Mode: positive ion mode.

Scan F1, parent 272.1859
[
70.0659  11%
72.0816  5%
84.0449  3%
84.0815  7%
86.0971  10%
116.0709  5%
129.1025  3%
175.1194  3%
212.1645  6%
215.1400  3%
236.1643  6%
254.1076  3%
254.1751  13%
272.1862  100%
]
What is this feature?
Likely formula C14H25NO4 ([M+H]+, ion C14H26NO4+). Confidence 0.79. Retention time: 0.5 min.
Peak assignments: 70.0659 C4H8N+; 72.0816 C4H10N+; 84.0449 C4H6NO+; 84.0815 C5H10N+; 86.0971 C5H12N+; 116.0709 C5H10NO2+; 212.1645 C12H22NO2+ (loss of C2H4O2); 236.1643 C14H22NO2+ (loss of 2 H2O); 254.1751 C14H24NO3+ (loss of H2O); 272.1862 C14H26NO4+ precursor

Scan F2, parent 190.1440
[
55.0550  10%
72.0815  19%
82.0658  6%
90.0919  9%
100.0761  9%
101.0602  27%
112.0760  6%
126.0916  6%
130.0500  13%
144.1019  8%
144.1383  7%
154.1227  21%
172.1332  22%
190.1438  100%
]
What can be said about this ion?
Likely formula C9H19NO3 ([M+H]+, ion C9H20NO3+). Confidence 0.98. Retention time: 0.4 min.
Peak assignments: 55.0550 C4H7+; 72.0815 C4H10N+; 82.0658 C5H8N+; 90.0919 C4H12NO+; 100.0761 C5H10NO+ (loss of C4H10O2); 101.0602 C5H9O2+ (loss of C4H11NO); 112.0760 C6H10NO+ (loss of C3H10O2); 126.0916 C7H12NO+ (loss of C2H8O2); 144.1019 C7H14NO2+ (loss of C2H6O); 144.1383 C8H18NO+ (loss of CH2O2); 154.1227 C9H16NO+ (loss of 2 H2O); 172.1332 C9H18NO2+ (loss of H2O); 190.1438 C9H20NO3+ precursor
Ranked candidates for C9H19NO3 [M+H]+: CC(O)C(C)NCCCCC(=O)O (in silico): 0.08; 5-(4-hydroxybutylamino)pentanoic acid, O=C(O)CCCCNCCCCO: 0.07; other: 0.85

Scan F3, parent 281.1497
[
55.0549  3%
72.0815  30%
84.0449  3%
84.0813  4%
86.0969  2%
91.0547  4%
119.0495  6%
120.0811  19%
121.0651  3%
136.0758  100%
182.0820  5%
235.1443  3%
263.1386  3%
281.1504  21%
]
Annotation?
The ion is C14H21N2O4+. Class: Carboxylic acids and derivatives. Confidence 1.00. Retention time: 0.6 min.
Peak assignments: 72.0815 C4H10N+; 119.0495 C8H7O+; 120.0811 C8H10N+; 136.0758 C8H10NO+; 182.0820 C9H12NO3+ (loss of C5H9NO); 281.1504 C14H21N2O4+ precursor

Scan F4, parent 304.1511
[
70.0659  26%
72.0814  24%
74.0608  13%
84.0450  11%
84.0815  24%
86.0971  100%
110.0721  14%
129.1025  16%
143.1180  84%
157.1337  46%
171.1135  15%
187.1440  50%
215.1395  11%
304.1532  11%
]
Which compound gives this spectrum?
Likely formula C12H21N3O6 ([M+H]+, ion C12H22N3O6+). Confidence 0.95. Retention time: 0.5 min.
Peak assignments: 70.0659 C4H8N+; 72.0814 C4H10N+; 74.0608 C3H8NO+; 84.0450 C4H6NO+; 84.0815 C5H10N+; 86.0971 C5H12N+; 110.0721 C5H8N3+; 129.1025 C6H13N2O+; 143.1180 C7H15N2O+; 157.1337 C8H17N2O+; 171.1135 C8H15N2O2+; 187.1440 C9H19N2O2+; 215.1395 C10H19N2O3+ (loss of C2H3NO3); 304.1532 C12H22N3O6+ precursor
Ranked candidates for C12H21N3O6 [M+H]+: Gly-Ile-Asp, CCC(C)C(NC(=O)CN)C(=O)NC(CC(=O)O)C(=O)O: 0.10; Gly-Leu-Asp, CC(C)CC(NC(=O)CN)C(=O)NC(CC(=O)O)C(=O)O: 0.06; other: 0.84

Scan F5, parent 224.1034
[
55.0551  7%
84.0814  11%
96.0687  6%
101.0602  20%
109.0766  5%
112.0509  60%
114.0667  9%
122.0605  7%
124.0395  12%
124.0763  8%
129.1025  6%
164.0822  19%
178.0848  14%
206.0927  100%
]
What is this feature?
Likely formula C10H13N3O3 ([M+H]+, ion C10H14N3O3+). Confidence 0.77. Retention time: 0.5 min.
Peak assignments: 55.0551 C4H7+; 84.0814 C5H10N+; 101.0602 C5H9O2+; 109.0766 C6H9N2+; 112.0509 C4H6N3O+; 114.0667 C4H8N3O+; 122.0605 C7H8NO+; 124.0395 C6H6NO2+; 124.0763 C7H10NO+; 164.0822 C8H10N3O+ (loss of C2H4O2); 206.0927 C10H12N3O2+ (loss of H2O)

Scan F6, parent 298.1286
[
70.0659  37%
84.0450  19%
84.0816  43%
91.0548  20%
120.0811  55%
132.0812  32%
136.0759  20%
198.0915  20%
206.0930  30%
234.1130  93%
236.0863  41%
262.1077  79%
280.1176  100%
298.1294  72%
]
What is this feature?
Likely formula C14H19NO6 ([M+H]+, ion C14H20NO6+). Class: Carboxylic acids and derivatives. Confidence 0.88. Retention time: 0.5 min.
Peak assignments: 70.0659 C4H8N+; 84.0450 C4H6NO+; 84.0816 C5H10N+; 91.0548 C7H7+; 120.0811 C8H10N+; 132.0812 C9H10N+; 136.0759 C8H10NO+; 198.0915 C13H12NO+; 234.1130 C13H16NO3+ (loss of CH2O2 + H2O); 262.1077 C14H16NO4+ (loss of 2 H2O); 280.1176 C14H18NO5+ (loss of H2O); 298.1294 C14H20NO6+ precursor
Ranked candidates for C14H19NO6 [M+H]+: O=C(O)C(Cc1ccccc1)NCC1(O)OCC(O)C1O: 0.24; O=C(O)C(Cc1ccccc1)NCC(=O)C(O)C(O)CO: 0.19; other: 0.57

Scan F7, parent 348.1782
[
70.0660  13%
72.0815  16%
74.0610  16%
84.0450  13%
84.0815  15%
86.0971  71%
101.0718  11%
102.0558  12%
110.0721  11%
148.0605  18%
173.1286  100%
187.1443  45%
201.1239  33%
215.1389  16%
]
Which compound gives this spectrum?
Likely formula C14H25N3O7 ([M+H]+, ion C14H26N3O7+). Class: Polypeptides. Confidence 0.98. Retention time: 0.5 min.
Peak assignments: 70.0660 C4H8N+; 72.0815 C4H10N+; 74.0610 C3H8NO+; 84.0450 C4H6NO+; 84.0815 C5H10N+; 86.0971 C5H12N+; 101.0718 C4H9N2O+; 102.0558 C4H8NO2+; 110.0721 C5H8N3+; 148.0605 C5H10NO4+; 173.1286 C8H17N2O2+; 187.1443 C9H19N2O2+; 201.1239 C9H17N2O3+; 215.1389 C10H19N2O3+
Ranked candidates for C14H25N3O7 [M+H]+: Leu-Ser-Glu, CC(C)CC(N)C(=O)NC(CO)C(=O)NC(CCC(=O)O)C(=O)O: 0.14; other: 0.86

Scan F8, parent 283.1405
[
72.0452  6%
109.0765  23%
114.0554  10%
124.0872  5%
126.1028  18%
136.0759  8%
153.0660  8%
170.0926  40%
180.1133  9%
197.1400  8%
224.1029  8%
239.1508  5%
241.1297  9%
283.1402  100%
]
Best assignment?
Likely formula C12H18N4O4 ([M+H]+, ion C12H19N4O4+). Class: Peptidomimetics. Confidence 0.98. Retention time: 0.3 min.
Peak assignments: 72.0452 C3H6NO+; 109.0765 C6H9N2+; 114.0554 C5H8NO2+; 124.0872 C6H10N3+; 126.1028 C6H12N3+; 136.0759 C8H10NO+; 153.0660 C7H9N2O2+; 170.0926 C7H12N3O2+; 180.1133 C9H14N3O+; 197.1400 C9H17N4O+ (loss of C3H2O3); 224.1029 C10H14N3O3+ (loss of C2H5NO); 239.1508 C11H19N4O2+ (loss of CO2); 241.1297 C10H17N4O3+ (loss of C2H2O); 283.1402 C12H19N4O4+ precursor
Ranked candidates for C12H18N4O4 [M+H]+: CC(=O)NCCC(=O)NC(Cc1cncn1C)C(=O)O (in silico): 0.22; other: 0.78

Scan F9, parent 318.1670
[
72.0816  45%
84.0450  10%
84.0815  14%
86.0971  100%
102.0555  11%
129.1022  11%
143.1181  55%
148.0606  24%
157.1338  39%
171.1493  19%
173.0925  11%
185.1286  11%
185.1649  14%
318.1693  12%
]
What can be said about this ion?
Likely formula C13H23N3O6 ([M+H]+, ion C13H24N3O6+). Class: Polypeptides. Confidence 0.97. Retention time: 0.5 min.
Peak assignments: 72.0816 C4H10N+; 84.0450 C4H6NO+; 84.0815 C5H10N+; 86.0971 C5H12N+; 102.0555 C4H8NO2+; 129.1022 C6H13N2O+; 143.1181 C7H15N2O+; 148.0606 C5H10NO4+; 157.1338 C8H17N2O+; 171.1493 C9H19N2O+; 173.0925 C7H13N2O3+; 185.1286 C9H17N2O2+; 185.1649 C10H21N2O+; 318.1693 C13H24N3O6+ precursor

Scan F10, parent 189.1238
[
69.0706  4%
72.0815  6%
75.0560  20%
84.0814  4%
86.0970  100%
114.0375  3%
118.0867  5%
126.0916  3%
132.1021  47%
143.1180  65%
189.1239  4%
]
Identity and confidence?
Likely formula C8H16N2O3 ([M+H]+, ion C8H17N2O3+). Class: Carboxylic acids and derivatives. Confidence 0.97. Retention time: 0.5 min.
Peak assignments: 69.0706 C5H9+; 72.0815 C4H10N+; 75.0560 C2H7N2O+; 84.0814 C5H10N+; 86.0970 C5H12N+; 118.0867 C5H12NO2+ (loss of C3H5NO); 132.1021 C6H14NO2+ (loss of C2H3NO); 143.1180 C7H15N2O+ (loss of CH2O2); 189.1239 C8H17N2O3+ precursor
Ranked candidates for C8H16N2O3 [M+H]+: Gly-Ile, CCC(C)C(NC(=O)CN)C(=O)O: 0.15; Gly-Leu, CC(C)CC(NC(=O)CN)C(=O)O: 0.12; other: 0.73

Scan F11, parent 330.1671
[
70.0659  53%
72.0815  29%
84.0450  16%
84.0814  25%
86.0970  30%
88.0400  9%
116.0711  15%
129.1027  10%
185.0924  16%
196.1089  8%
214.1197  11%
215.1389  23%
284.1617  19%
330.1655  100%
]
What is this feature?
Likely formula C14H23N3O6 ([M+H]+, ion C14H24N3O6+). Confidence 0.95. Retention time: 0.5 min.
Peak assignments: 70.0659 C4H8N+; 72.0815 C4H10N+; 84.0450 C4H6NO+; 84.0814 C5H10N+; 86.0970 C5H12N+; 88.0400 C3H6NO2+; 116.0711 C5H10NO2+; 129.1027 C6H13N2O+; 185.0924 C8H13N2O3+; 196.1089 C9H14N3O2+; 214.1197 C9H16N3O3+; 215.1389 C10H19N2O3+; 284.1617 C13H22N3O4+ (loss of CH2O2); 330.1655 C14H24N3O6+ precursor
Ranked candidates for C14H23N3O6 [M+H]+: Asp-Pro-Val, CC(C)C(NC(=O)C1CCCN1C(=O)C(N)CC(=O)O)C(=O)O: 0.26; Pro-Asp-Val, CC(C)C(NC(=O)C(CC(=O)O)NC(=O)C1CCCN1)C(=O)O: 0.06; other: 0.68

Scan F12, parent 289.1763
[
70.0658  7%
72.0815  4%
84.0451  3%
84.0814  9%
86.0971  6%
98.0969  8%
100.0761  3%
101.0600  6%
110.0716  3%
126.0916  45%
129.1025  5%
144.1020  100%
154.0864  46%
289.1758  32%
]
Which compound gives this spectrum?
Likely formula C13H24N2O5 ([M+H]+, ion C13H25N2O5+). Class: Carboxylic acids and derivatives. Confidence 0.93. Retention time: 0.5 min.
Peak assignments: 70.0658 C4H8N+; 84.0814 C5H10N+; 86.0971 C5H12N+; 98.0969 C6H12N+; 101.0600 C5H9O2+; 126.0916 C7H12NO+; 129.1025 C6H13N2O+; 144.1020 C7H14NO2+; 154.0864 C8H12NO2+; 289.1758 C13H25N2O5+ precursor

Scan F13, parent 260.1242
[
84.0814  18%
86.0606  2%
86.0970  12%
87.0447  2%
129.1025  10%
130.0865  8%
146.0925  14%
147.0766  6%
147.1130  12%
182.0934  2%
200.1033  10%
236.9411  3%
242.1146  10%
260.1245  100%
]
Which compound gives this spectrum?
Likely formula C10H17N3O5 ([M+H]+, ion C10H18N3O5+). Class: Carboxylic acids and derivatives. Confidence 0.93. Retention time: 0.4 min.
Peak assignments: 84.0814 C5H10N+; 86.0606 C4H8NO+; 86.0970 C5H12N+; 87.0447 C4H7O2+; 129.1025 C6H13N2O+; 130.0865 C6H12NO2+; 146.0925 C5H12N3O2+; 147.0766 C5H11N2O3+; 147.1130 C6H15N2O2+; 182.0934 C8H12N3O2+ (loss of C2H6O3); 200.1033 C8H14N3O3+ (loss of C2H4O2); 242.1146 C10H16N3O4+ (loss of H2O); 260.1245 C10H18N3O5+ precursor

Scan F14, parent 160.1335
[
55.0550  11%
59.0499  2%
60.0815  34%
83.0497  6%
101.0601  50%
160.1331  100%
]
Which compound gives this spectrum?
The ion is C8H18NO2+. Confidence 1.00. Retention time: 0.3 min.
Peak assignments: 55.0550 C4H7+; 60.0815 C3H10N+; 83.0497 C5H7O+ (loss of C3H11NO); 101.0601 C5H9O2+ (loss of C3H9N); 160.1331 C8H18NO2+ precursor

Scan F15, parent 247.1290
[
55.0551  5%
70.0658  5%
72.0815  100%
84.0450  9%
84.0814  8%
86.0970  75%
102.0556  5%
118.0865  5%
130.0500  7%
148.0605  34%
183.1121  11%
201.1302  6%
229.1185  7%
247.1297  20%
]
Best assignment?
C10H18N2O5, [M+H]+: Val-Glu or an isomer (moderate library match). CC(C)C(N)C(=O)NC(CCC(=O)O)C(=O)O. (Carboxylic acids and derivatives). Retention time: 0.4 min.
Peak assignments: 55.0551 C4H7+; 72.0815 C4H10N+; 84.0450 C4H6NO+; 102.0556 C4H8NO2+; 130.0500 C5H8NO3+; 148.0605 C5H10NO4+ (loss of C5H9NO); 247.1297 C10H19N2O5+ precursor

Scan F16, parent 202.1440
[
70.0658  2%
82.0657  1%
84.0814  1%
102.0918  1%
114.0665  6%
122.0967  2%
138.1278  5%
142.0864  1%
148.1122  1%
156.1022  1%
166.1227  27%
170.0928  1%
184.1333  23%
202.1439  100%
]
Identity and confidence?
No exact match. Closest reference: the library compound, CC(O)CNCCCCCC(=O)O ([M+H]+ 190.1438), shifted by +12.0000 (+C). Likely C10H19NO3, observed as [M+H]+. Treat the relationship as a lead only. Retention time: 0.4 min.
Peak assignments: 70.0658 C4H8N+; 84.0814 C5H10N+; 138.1278 C9H16N+ (loss of CH2O2 + H2O); 148.1122 C10H14N+ (loss of 3 H2O); 166.1227 C10H16NO+ (loss of 2 H2O); 184.1333 C10H18NO2+ (loss of H2O); 202.1439 C10H20NO3+ precursor

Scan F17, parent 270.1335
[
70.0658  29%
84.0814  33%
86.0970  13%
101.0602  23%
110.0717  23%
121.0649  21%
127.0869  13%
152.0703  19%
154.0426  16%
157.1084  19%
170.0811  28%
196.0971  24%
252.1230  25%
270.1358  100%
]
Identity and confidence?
Tentative composition C13H20NO5+. Confidence 0.55. Retention time: 0.4 min.
Peak assignments: 70.0658 C4H8N+; 84.0814 C5H10N+; 86.0970 C5H12N+; 101.0602 C5H9O2+; 121.0649 C8H9O+; 152.0703 C8H10NO2+; 154.0426 C11H6O+•; 170.0811 C8H12NO3+; 196.0971 C10H14NO3+ (loss of C3H6O2); 252.1230 C13H18NO4+ (loss of H2O); 270.1358 C13H20NO5+ precursor

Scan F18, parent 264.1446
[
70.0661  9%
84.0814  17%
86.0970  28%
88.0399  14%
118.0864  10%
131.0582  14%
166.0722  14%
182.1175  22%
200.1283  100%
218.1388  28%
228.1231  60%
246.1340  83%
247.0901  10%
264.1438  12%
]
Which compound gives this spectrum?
Likely formula C11H21NO6 ([M+H]+, ion C11H22NO6+). Class: Carboxylic acids and derivatives. Confidence 0.95. Retention time: 0.4 min.
Peak assignments: 70.0661 C4H8N+; 84.0814 C5H10N+; 86.0970 C5H12N+; 88.0399 C3H6NO2+; 118.0864 C5H12NO2+; 166.0722 C5H12NO5+ (loss of C6H10O); 182.1175 C10H16NO2+ (loss of CH6O4); 200.1283 C10H18NO3+ (loss of CH2O2 + H2O); 218.1388 C10H20NO4+ (loss of CH2O2); 228.1231 C11H18NO4+ (loss of 2 H2O); 246.1340 C11H20NO5+ (loss of H2O); 264.1438 C11H22NO6+ precursor
Ranked candidates for C11H21NO6 [M+H]+: CC(C)CC(NCC(=O)C(O)C(O)CO)C(=O)O: 0.42; CC(C)CC(NCC1(O)OCC(O)C1O)C(=O)O (in silico): 0.06; CCC(C)C(NCC(=O)C(O)C(O)CO)C(=O)O: 0.04; other: 0.48

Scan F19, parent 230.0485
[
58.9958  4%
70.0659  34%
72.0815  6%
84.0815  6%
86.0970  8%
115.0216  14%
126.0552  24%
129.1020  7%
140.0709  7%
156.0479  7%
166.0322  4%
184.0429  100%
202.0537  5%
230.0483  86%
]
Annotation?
Likely formula C9H11NO4S ([M+H]+, ion C9H12NO4S+). Class: Carboxylic acids and derivatives. Confidence 0.78. Retention time: 0.6 min.
Peak assignments: 70.0659 C4H8N+; 84.0815 C5H10N+; 115.0216 C5H7OS+; 126.0552 C6H8NO2+; 140.0709 C7H10NO2+ (loss of C2H2O2S); 156.0479 C7H10NOS+ (loss of C2H2O3); 166.0322 C8H8NOS+ (loss of CH2O2 + H2O); 184.0429 C8H10NO2S+ (loss of CH2O2); 202.0537 C8H12NO3S+ (loss of CO); 230.0483 C9H12NO4S+ precursor
Ranked candidates for C9H11NO4S [M+H]+: CC1=C(C)C(=O)N(C(CS)C(=O)O)C1=O (in silico): 0.07; CC1=C(O)C(=O)C2(C)SCC(C(=O)O)N12: 0.05; other: 0.88

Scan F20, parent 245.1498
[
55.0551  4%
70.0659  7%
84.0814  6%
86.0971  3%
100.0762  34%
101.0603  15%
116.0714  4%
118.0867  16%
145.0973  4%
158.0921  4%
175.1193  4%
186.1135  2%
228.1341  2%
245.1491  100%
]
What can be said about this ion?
The ion is C11H21N2O4+. This ion alone may not settle the call. Confidence 0.93. Retention time: 0.5 min.
Peak assignments: 55.0551 C4H7+; 70.0659 C4H8N+; 84.0814 C5H10N+; 86.0971 C5H12N+; 100.0762 C5H10NO+; 101.0603 C5H9O2+; 116.0714 C5H10NO2+; 118.0867 C5H12NO2+; 145.0973 C6H13N2O2+; 186.1135 C9H16NO3+ (loss of C2H5NO); 245.1491 C11H21N2O4+ precursor

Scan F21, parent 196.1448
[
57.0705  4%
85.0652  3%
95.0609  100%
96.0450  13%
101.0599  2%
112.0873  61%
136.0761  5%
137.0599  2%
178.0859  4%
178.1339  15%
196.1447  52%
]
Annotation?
Likely formula C10H17N3O ([M+H]+, ion C10H18N3O+). Class: Fatty Acyls. Confidence 0.98. Retention time: 0.6 min.
Peak assignments: 95.0609 C5H7N2+; 96.0450 C5H6NO+; 112.0873 C5H10N3+ (loss of C5H8O); 136.0761 C8H10NO+ (loss of C2H8N2); 178.1339 C10H16N3+ (loss of H2O); 196.1447 C10H18N3O+ precursor

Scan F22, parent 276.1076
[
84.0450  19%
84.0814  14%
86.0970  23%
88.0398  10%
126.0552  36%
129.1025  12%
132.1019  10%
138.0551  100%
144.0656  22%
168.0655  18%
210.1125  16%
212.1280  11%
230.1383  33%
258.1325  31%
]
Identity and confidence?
The ion is C11H18NO7+. Confidence 0.99. Retention time: 0.4 min.
Peak assignments: 84.0450 C4H6NO+; 84.0814 C5H10N+; 86.0970 C5H12N+; 88.0398 C3H6NO2+; 126.0552 C6H8NO2+; 132.1019 C6H14NO2+; 138.0551 C7H8NO2+; 144.0656 C6H10NO3+; 168.0655 C8H10NO3+
Ranked candidates: CC(O)=NC1C2OCC(O2)C(O)C1OC(C)C(=O)O as [M+H]+: 0.18; N-Acetylmuramic Acid, CC(=O)NC1C(O)OC(CO)C(O)C1OC(C)C(=O)O as [M+H-H2O]+: 0.16; other: 0.66

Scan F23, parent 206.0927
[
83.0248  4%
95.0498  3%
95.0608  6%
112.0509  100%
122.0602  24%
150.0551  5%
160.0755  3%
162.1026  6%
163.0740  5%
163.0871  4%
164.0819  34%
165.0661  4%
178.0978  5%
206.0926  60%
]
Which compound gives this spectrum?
Tentative composition C10H12N3O2+. Confidence 0.81. Retention time: 0.4 min.
Peak assignments: 95.0608 C5H7N2+; 112.0509 C4H6N3O+ (loss of C6H6O); 122.0602 C7H8NO+ (loss of C3H4N2O); 150.0551 C8H8NO2+ (loss of C2H4N2); 162.1026 C9H12N3+ (loss of CO2); 163.0871 C9H11N2O+ (loss of HNCO); 164.0819 C8H10N3O+ (loss of C2H2O); 165.0661 C8H9N2O2+ (loss of C2H3N); 178.0978 C9H12N3O+ (loss of CO); 206.0926 C10H12N3O2+ precursor

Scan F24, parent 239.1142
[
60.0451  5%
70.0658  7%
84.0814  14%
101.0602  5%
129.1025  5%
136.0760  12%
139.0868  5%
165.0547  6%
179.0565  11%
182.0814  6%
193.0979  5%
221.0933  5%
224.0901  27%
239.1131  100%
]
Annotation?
The ion is C10H15N4O3+. Confidence 0.99. Retention time: 0.5 min.
Peak assignments: 60.0451 C2H6NO+; 70.0658 C4H8N+; 84.0814 C5H10N+; 101.0602 C5H9O2+; 129.1025 C6H13N2O+; 136.0760 C8H10NO+; 139.0868 C7H11N2O+; 179.0565 C7H7N4O2+ (loss of C3H8O); 182.0814 C9H12NO3+ (loss of CH3N3); 224.0901 C9H12N4O3+•; 239.1131 C10H15N4O3+ precursor

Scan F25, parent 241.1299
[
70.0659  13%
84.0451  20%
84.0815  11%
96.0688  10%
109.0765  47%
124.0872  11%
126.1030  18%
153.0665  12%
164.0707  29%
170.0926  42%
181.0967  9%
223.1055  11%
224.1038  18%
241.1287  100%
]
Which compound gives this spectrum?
The ion is C10H17N4O3+. Confidence 1.00. Retention time: 0.4 min.
Peak assignments: 70.0659 C4H8N+; 84.0451 C4H6NO+; 84.0815 C5H10N+; 109.0765 C6H9N2+; 124.0872 C6H10N3+; 126.1030 C6H12N3+; 153.0665 C7H9N2O2+ (loss of C3H8N2O); 164.0707 C9H10NO2+ (loss of CH7N3O); 170.0926 C7H12N3O2+ (loss of C3H5NO); 181.0967 C9H13N2O2+ (loss of CH4N2O); 224.1038 C10H14N3O3+ (loss of NH3); 241.1287 C10H17N4O3+ precursor

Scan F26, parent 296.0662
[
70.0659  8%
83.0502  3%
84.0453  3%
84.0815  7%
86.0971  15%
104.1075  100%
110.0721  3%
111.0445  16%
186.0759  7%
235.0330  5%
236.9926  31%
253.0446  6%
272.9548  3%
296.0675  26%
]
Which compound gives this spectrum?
C8H20NO6P, seen as [M+K]+; assigned to Glycero-3-phosphocholine, C[N+](C)(C)CCOP(=O)([O-])OCC(O)CO. Class: Glycerophospholipids. Confidence 0.90. Retention time: 0.3 min.
Peak assignments: 70.0659 C4H8N+; 84.0815 C5H10N+; 86.0971 C5H12N+; 104.1075 C5H14NO+ choline; 111.0445 C6H7O2+; 236.9926 C5H11KO6P+ (*CCOP(=O)([O-])OCC(O)CO); 296.0675 C8H20KNO6P+ precursor
Ranked candidates for C8H20NO6P [M+K]+: Glycero-3-phosphocholine, C[N+](C)(C)CCOP(=O)([O-])OCC(O)CO: 0.90; other: 0.10

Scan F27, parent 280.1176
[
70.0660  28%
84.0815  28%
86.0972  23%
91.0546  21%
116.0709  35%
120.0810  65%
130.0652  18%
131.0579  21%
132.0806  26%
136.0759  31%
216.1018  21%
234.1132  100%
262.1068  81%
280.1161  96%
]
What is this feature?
No confident match or formula. Retention time: 0.5 min.

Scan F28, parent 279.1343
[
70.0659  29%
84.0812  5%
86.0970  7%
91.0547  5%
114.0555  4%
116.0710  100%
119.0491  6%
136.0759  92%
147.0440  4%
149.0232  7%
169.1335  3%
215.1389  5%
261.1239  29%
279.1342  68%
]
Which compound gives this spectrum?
[M+H]+ of tyrosyl-proline (C14H18N2O4); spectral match. NC(Cc1ccc(O)cc1)C(=O)N1CCCC1C(=O)O. (Organic acids and derivatives / Carboxylic acids and derivatives). Retention time: 0.6 min.
Peak assignments: 70.0659 C4H8N+ pyrrolinium (proline/pyrrolidine immonium); 84.0812 C5H10N+; 86.0970 C5H12N+; 91.0547 C7H7+ benzyl/tropylium; 114.0555 C5H8NO2+ (*N1CCCC1C(=O)O); 116.0710 C5H10NO2+ (*N1CCCC1C(=O)O); 119.0491 C8H7O+; 136.0759 C8H10NO+ tyrosine immonium; 147.0440 C9H7O2+; 149.0232 C8H5O3+; 261.1239 C14H17N2O3+ (loss of H2O); 279.1342 C14H19N2O4+ precursor

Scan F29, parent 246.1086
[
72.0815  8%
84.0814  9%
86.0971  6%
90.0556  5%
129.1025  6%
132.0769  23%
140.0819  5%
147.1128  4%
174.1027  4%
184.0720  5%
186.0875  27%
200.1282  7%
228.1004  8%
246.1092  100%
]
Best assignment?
The ion is C9H16N3O5+. Confidence 0.97. Retention time: 0.3 min.
Peak assignments: 72.0815 C4H10N+; 84.0814 C5H10N+; 86.0971 C5H12N+; 90.0556 C3H8NO2+; 129.1025 C6H13N2O+; 132.0769 C4H10N3O2+; 140.0819 C6H10N3O+; 147.1128 C6H15N2O2+ (loss of C3HNO3); 184.0720 C7H10N3O3+ (loss of C2H6O2); 186.0875 C7H12N3O3+ (loss of C2H4O2); 246.1092 C9H16N3O5+ precursor

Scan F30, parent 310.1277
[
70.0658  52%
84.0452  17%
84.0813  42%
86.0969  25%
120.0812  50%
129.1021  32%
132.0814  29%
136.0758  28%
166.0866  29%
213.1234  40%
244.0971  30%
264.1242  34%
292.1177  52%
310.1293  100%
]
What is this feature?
Tentative composition C15H20NO6+. Confidence 0.78. Retention time: 0.5 min.
Peak assignments: 70.0658 C4H8N+; 84.0452 C4H6NO+; 84.0813 C5H10N+; 86.0969 C5H12N+; 120.0812 C8H10N+; 132.0814 C9H10N+; 136.0758 C8H10NO+; 166.0866 C9H12NO2+; 244.0971 C14H14NO3+ (loss of CH6O3); 264.1242 C14H18NO4+ (loss of CH2O2); 292.1177 C15H18NO5+ (loss of H2O); 310.1293 C15H20NO6+ precursor

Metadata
Source: Homo sapiens
Mass spectrometer: Q Exactive
Extract: methanol-water (1:1)
Time: visit T3
Material: feces
Treatment: anti-inflammatory diet
Clinical group: rheumatoid arthritis
Method: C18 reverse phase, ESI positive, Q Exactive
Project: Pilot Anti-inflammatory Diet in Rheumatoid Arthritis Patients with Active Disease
Keywords: rheumatoid arthritis, diet
